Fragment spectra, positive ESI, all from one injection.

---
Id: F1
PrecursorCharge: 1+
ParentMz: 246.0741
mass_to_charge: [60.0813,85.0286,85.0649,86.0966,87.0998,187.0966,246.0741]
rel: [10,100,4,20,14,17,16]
label: ["C3H10N+","C4H5O2+",null,null,null,null,"C11H13NNaO4+ (precursor)"]
ID: Ion C11H13NNaO4+, likely [M+Na]+ of C11H13NO4; structure open. Likely class: Carboxylic acids and derivatives. This ion alone may not settle the call. RT 1.6 min.

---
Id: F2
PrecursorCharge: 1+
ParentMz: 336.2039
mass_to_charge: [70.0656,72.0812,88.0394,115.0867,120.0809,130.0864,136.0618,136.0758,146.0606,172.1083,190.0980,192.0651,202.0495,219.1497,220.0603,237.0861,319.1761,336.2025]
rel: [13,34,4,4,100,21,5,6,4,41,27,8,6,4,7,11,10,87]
label: ["C4H8N+","C4H10N+",null,"C5H11N2O+","C8H10N+","C6H12NO2+",null,null,null,"C7H14N3O2+","C10H12N3O+",null,null,null,null,null,"C16H23N4O3+ (loss of NH3)","C16H26N5O3+ (precursor)"]
ID: Level 3: related to the [M+H]+ ion of 2-(2-amino-3-phenylpropanamido)-5-carbamimidamidopentanoic acid, N=C(N)NCCCC(NC(=O)C(N)Cc1ccccc1)C(=O)O, with +CH2 (+14.0157 Da). So [M+H]+ of C16H25N5O3. Treat the relationship as a lead only. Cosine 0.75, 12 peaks. RT 1.6 min.

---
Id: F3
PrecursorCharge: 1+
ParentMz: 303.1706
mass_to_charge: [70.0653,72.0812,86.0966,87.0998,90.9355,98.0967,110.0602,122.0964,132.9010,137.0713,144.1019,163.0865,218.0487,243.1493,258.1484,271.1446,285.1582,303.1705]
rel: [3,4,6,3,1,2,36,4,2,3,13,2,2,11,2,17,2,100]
label: ["C4H8N+","C4H10N+","C5H12N+",null,null,"C6H12N+","C6H8NO+","C8H12N+",null,"C7H9N2O+","C7H14NO2+","C9H11N2O+",null,"C15H19N2O+ (loss of C2H4O2)","C16H20NO2+ (loss of CH3NO)","C16H19N2O2+ (loss of CH4O)",null,"C17H23N2O3+ (precursor)"]
ID: Tentative composition C17H23N2O3+. RT 1.6 min.

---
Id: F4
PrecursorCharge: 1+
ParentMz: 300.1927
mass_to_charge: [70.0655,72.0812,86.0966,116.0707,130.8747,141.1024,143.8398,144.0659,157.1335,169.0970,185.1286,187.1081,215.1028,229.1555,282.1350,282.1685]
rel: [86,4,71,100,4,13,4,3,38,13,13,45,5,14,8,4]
label: ["C4H8N+","C4H10N+","C5H12N+","C5H10NO2+",null,"C7H13N2O+",null,null,"C8H17N2O+","C8H13N2O2+","C9H17N2O2+","C8H15N2O3+","C9H15N2O4+ (loss of C5H11N)","C11H21N2O3+ (loss of C3H5NO)",null,null]
ID: Ion C14H26N3O4+, likely [M+H]+ of C14H25N3O4; structure open. Likely class: Carboxylic acids and derivatives. RT 1.7 min.
Ranked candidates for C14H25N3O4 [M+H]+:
Ala-Ile-Pro, CCC(C)C(NC(=O)C(C)N)C(=O)N1CCCC1C(=O)O (17%)
Ile-Ala-Pro, CCC(C)C(N)C(=O)NC(C)C(=O)N1CCCC1C(=O)O (7%)
Leu-Ala-Pro, CC(C)CC(N)C(=O)NC(C)C(=O)N1CCCC1C(=O)O (6%)
none of these (70%)

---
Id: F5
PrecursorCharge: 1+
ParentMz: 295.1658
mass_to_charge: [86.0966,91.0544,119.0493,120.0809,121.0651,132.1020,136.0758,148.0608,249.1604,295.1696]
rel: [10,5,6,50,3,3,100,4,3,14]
label: ["C5H12N+","C7H7+","C8H7O+","C8H10N+","C8H9O+","C6H14NO2+","C8H10NO+",null,"C14H21N2O2+ (loss of CH2O2)",null]
ID: [M+H]+ of H-Tyr-Leu-OH (C15H22N2O4); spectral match. CC(C)CC(NC(=O)C(N)Cc1ccc(O)cc1)C(=O)O Isomers are not excluded. Belongs to Organic acids and derivatives / Carboxylic acids and derivatives. RT 1.7 min.

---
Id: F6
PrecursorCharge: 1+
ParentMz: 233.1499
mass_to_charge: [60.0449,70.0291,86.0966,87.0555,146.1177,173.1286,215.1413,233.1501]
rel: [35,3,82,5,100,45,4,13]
label: ["C2H6NO+",null,"C5H12N+","C3H7N2O+","C7H16NO2+ (loss of C3H5NO2)","C8H17N2O2+ (loss of C2H4O2)",null,"C10H21N2O4+ (precursor)"]
ID: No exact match. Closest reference: Serylleucine, CC(C)CC(NC(=O)C(N)CO)C(=O)O ([M+H]+ 219.1339), shifted by +14.0157 (+CH2). Ion C10H21N2O4+, neutral C10H20N2O4. Probably one more CH2 (methylated form or homolog); the site is not known. The link is tentative. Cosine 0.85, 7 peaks. RT 1.7 min.

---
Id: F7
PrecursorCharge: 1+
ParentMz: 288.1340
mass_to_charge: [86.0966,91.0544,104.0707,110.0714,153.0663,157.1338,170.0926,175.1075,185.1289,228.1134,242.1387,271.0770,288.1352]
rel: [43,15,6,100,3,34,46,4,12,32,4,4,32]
label: ["C5H12N+","C7H7+","C4H10NO2+","C5H8N3+",null,null,"C7H12N3O2+",null,null,"C13H14N3O+ (loss of C2H4O2)",null,null,"C15H18N3O3+ (precursor)"]
ID: Composition C15H18N3O3+; not identified further. Likely class: Carboxylic acids and derivatives. RT 1.7 min.

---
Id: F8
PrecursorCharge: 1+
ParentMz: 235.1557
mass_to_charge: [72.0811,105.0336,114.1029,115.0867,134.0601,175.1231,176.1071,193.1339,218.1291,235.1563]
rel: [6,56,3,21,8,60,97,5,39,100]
label: ["C4H10N+","C7H5O+",null,"C5H11N2O+","C8H8NO+","C11H15N2+ (loss of CH4N2O)","C11H14NO+ (loss of CH5N3)","C11H17N2O+ (loss of CH2N2)","C12H16N3O+ (loss of NH3)","C12H19N4O+ (precursor)"]
ID: Composition C12H19N4O+; not identified further. Likely class: Benzene and substituted derivatives. RT 1.7 min.

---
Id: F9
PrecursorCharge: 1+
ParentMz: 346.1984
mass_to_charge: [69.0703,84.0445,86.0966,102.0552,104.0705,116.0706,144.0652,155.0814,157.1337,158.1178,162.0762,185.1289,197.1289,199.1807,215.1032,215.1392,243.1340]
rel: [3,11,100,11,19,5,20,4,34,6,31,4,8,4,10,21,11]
label: [null,"C4H6NO+","C5H12N+","C4H8NO2+","C4H10NO2+","C5H10NO2+","C6H10NO3+","C7H11N2O2+","C8H17N2O+","C8H16NO2+","C6H12NO4+",null,"C10H17N2O2+","C11H23N2O+","C9H15N2O4+","C10H19N2O3+","C11H19N2O4+"]
ID: Ion C15H28N3O6+, likely [M+H]+ of C15H27N3O6; structure open. RT 1.8 min.

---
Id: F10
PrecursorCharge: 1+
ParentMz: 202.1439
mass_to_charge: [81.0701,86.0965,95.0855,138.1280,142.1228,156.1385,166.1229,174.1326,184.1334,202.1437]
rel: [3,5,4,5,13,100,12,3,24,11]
label: [null,"C5H12N+",null,"C9H16N+ (loss of CH2O2 + H2O)","C8H16NO+ (loss of C2H4O2)","C9H18NO+ (loss of CH2O2)","C10H16NO+ (loss of 2 H2O)",null,"C10H18NO2+ (loss of H2O)","C10H20NO3+ (precursor)"]
ID: Composition C10H20NO3+; not identified further. Likely class: Carboxylic acids and derivatives. RT 1.8 min.

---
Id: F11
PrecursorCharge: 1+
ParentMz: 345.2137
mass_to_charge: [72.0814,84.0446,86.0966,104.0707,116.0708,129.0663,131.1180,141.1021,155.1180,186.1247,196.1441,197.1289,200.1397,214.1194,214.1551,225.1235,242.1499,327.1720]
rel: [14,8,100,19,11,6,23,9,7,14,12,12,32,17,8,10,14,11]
label: ["C4H10N+","C4H6NO+","C5H12N+","C4H10NO2+","C5H10NO2+","C5H9N2O2+","C6H15N2O+","C7H13N2O+","C8H15N2O+","C8H16N3O2+","C10H18N3O+","C10H17N2O2+","C9H18N3O2+","C9H16N3O3+","C10H20N3O2+","C11H17N2O3+","C11H20N3O3+",null]
ID: Ion C15H29N4O5+, likely [M+H]+ of C15H28N4O5; structure open. RT 1.8 min.

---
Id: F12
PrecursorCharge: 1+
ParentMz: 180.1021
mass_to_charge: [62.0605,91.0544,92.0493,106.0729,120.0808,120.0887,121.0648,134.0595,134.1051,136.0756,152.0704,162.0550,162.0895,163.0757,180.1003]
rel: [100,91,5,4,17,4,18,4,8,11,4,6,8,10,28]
label: ["C2H8NO+","C7H7+ (loss of C3H7NO2)","C6H6N+ (loss of C4H8O2)",null,"C8H10N+ (loss of C2H4O2)",null,"C8H9O+ (loss of C2H5NO)",null,null,"C8H10NO+ (loss of C2H4O)",null,null,null,"C10H11O2+ (loss of NH3)","C10H14NO2+ (precursor)"]
ID: Ion C10H14NO2+, likely [M+H]+ of C10H13NO2; structure open. Likely class: Benzene and substituted derivatives. RT 1.8 min.
Ranked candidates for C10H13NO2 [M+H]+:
2-aminoethyl 2-phenylacetate, NCCOC(=O)Cc1ccccc1 (43%)
N-(2-hydroxyethyl)-2-phenylacetamide, O=C(Cc1ccccc1)NCCO (5%)
none of these (52%)

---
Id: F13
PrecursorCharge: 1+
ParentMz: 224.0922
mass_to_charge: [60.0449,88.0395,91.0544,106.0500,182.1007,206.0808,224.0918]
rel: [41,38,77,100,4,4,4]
label: ["C2H6NO+","C3H6NO2+","C7H7+","C3H8NO3+",null,"C11H12NO3+ (loss of H2O)","C11H14NO4+ (precursor)"]
ID: Ion C11H14NO4+, likely [M+H]+ of C11H13NO4; structure open. Likely class: Carboxylic acids and derivatives. RT 1.9 min.
Ranked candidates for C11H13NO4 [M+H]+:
phenylacetylserine, O=C(Cc1ccccc1)NC(CO)C(=O)O (23%)
none of these (77%)

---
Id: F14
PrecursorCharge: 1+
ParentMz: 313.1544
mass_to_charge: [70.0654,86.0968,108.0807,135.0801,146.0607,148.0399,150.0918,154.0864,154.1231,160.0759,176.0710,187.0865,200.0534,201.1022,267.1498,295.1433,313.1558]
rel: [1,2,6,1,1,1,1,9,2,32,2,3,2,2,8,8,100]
label: ["C4H8N+","C5H12N+","C7H10N+",null,"C9H8NO+","C8H6NO2+","C9H12NO+","C8H12NO2+","C9H16NO+","C10H10NO+","C10H10NO2+","C11H11N2O+",null,"C12H13N2O+","C17H19N2O+ (loss of CH2O2)","C18H19N2O2+ (loss of H2O)","C18H21N2O3+ (precursor)"]
ID: Composition C18H21N2O3+; not identified further. RT 1.9 min.

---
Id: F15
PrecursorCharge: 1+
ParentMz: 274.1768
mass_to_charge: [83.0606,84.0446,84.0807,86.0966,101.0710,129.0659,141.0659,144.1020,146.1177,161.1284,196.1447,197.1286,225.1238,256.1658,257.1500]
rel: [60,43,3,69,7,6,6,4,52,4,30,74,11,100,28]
label: ["C4H7N2+","C4H6NO+",null,"C5H12N+","C4H9N2O+","C5H9N2O2+","C6H9N2O2+",null,"C7H16NO2+",null,"C10H18N3O+ (loss of C2H6O3)","C10H17N2O2+ (loss of C2H7NO2)","C11H17N2O3+ (loss of CH7NO)","C12H22N3O3+ (loss of H2O)","C12H21N2O4+ (loss of NH3)"]
ID: Ion C12H24N3O4+, likely [M+H]+ of C12H23N3O4; structure open. Likely class: Carboxylic acids and derivatives. RT 2.0 min.
Ranked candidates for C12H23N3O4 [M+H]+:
COC(=O)C(CC(C)C)NC(=O)C(N)CCC(N)=O (in silico) (18%)
none of these (82%)

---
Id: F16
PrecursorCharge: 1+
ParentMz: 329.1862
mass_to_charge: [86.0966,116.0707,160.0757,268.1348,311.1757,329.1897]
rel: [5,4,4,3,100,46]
label: ["C5H12N+","C5H10NO2+","C10H10NO+",null,"C19H23N2O2+ (loss of H2O)","C19H25N2O3+ (precursor)"]
ID: Ion C19H25N2O3+, likely [M+H]+ of C19H24N2O3; structure open. RT 2.0 min.
Ranked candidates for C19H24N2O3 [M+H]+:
CC1C(CO)C2CC3c4[nH]c5ccc(O)cc5c4CC(C2CO)N31 (10%)
CCC12CCCN3CCC(=O)c4ccccc4N(C(=O)C31)C(O)C2 (6%)
CC=C1CN2CCC3(O)c4ccccc4N4C(CO)C1CC2C43O (in silico) (3%)
none of these (81%)

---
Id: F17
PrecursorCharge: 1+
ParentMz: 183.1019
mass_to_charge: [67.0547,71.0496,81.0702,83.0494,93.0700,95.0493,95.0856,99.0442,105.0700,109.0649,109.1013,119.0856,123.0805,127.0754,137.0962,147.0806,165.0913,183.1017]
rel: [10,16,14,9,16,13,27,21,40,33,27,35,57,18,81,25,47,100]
label: ["C5H7+","C4H7O+","C6H9+","C5H7O+","C7H9+ (loss of C3H6O3)","C6H7O+ (loss of C4H8O2)","C7H11+ (loss of C3H4O3)","C5H7O2+ (loss of C5H8O)","C8H9+ (loss of C2H6O3)","C7H9O+ (loss of C3H6O2)","C8H13+ (loss of C2H2O3)","C9H11+ (loss of CH2O2 + H2O)","C8H11O+ (loss of C2H4O2)",null,"C9H13O+ (loss of CH2O2)","C10H11O+ (loss of 2 H2O)","C10H13O2+ (loss of H2O)","C10H15O3+ (precursor)"]
ID: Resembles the [M+H]+ spectrum of Dihydroactinidiolide (CC1(C)CCCC2(C)OC(=O)C=C12, m/z 181.1223); the precursor differs by +O -CH2. Likely C10H14O3, observed as [M+H]+. The formula is firmer than the structure. RT 2.0 min.

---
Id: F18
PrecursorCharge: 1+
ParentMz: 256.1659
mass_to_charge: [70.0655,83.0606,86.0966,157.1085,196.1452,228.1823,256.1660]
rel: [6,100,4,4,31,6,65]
label: ["C4H8N+","C4H7N2+",null,null,"C10H18N3O+ (loss of C2H4O2)",null,"C12H22N3O3+ (precursor)"]
ID: Composition C12H22N3O3+; not identified further. This ion alone may not settle the call. RT 2.0 min.

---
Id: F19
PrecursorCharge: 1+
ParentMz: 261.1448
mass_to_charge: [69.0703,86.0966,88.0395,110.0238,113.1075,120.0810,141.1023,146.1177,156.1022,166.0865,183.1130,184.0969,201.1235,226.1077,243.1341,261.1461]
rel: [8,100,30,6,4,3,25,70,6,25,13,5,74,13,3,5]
label: ["C5H9+","C5H12N+","C3H6NO2+","C5H4NO2+","C6H13N2+","C8H10N+","C7H13N2O+","C7H16NO2+","C8H14NO2+","C9H12NO2+ (loss of C2H9NO3)","C9H15N2O2+ (loss of C2H6O3)","C9H14NO3+ (loss of C2H7NO2)","C9H17N2O3+ (loss of C2H4O2)","C11H16NO4+ (loss of H2O + NH3)","C11H19N2O4+ (loss of H2O)","C11H21N2O5+ (precursor)"]
ID: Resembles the [M+H]+ spectrum of aspartylleucine (CC(C)CC(NC(=O)C(N)CC(=O)O)C(=O)O, m/z 247.1288); the precursor differs by +CH2. Formula C11H20N2O5, [M+H]+. Most simply one more CH2 (methylated form or homolog), position undetermined. The scaffold is a hypothesis. RT 2.0 min.

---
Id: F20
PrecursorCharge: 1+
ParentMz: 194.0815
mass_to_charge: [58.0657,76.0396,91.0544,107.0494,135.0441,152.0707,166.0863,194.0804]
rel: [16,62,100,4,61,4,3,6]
label: ["C3H8N+","C2H6NO2+","C7H7+ benzyl/tropylium",null,"C8H7O2+ (loss of C2H5NO)","C8H10NO2+ (loss of C2H2O)",null,"C10H12NO3+ (precursor)"]
ID: Best structure, with high confidence: Phenylacetylglycine, O=C(O)CNC(=O)Cc1ccccc1 (C10H11NO3, [M+H]+). RT 2.0 min.
Ranked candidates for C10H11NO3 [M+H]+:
Phenylacetylglycine, O=C(O)CNC(=O)Cc1ccccc1 (92%)
none of these (8%)

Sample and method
Source given for the study: environmental samples
Acquired on: Q Exactive
Preparation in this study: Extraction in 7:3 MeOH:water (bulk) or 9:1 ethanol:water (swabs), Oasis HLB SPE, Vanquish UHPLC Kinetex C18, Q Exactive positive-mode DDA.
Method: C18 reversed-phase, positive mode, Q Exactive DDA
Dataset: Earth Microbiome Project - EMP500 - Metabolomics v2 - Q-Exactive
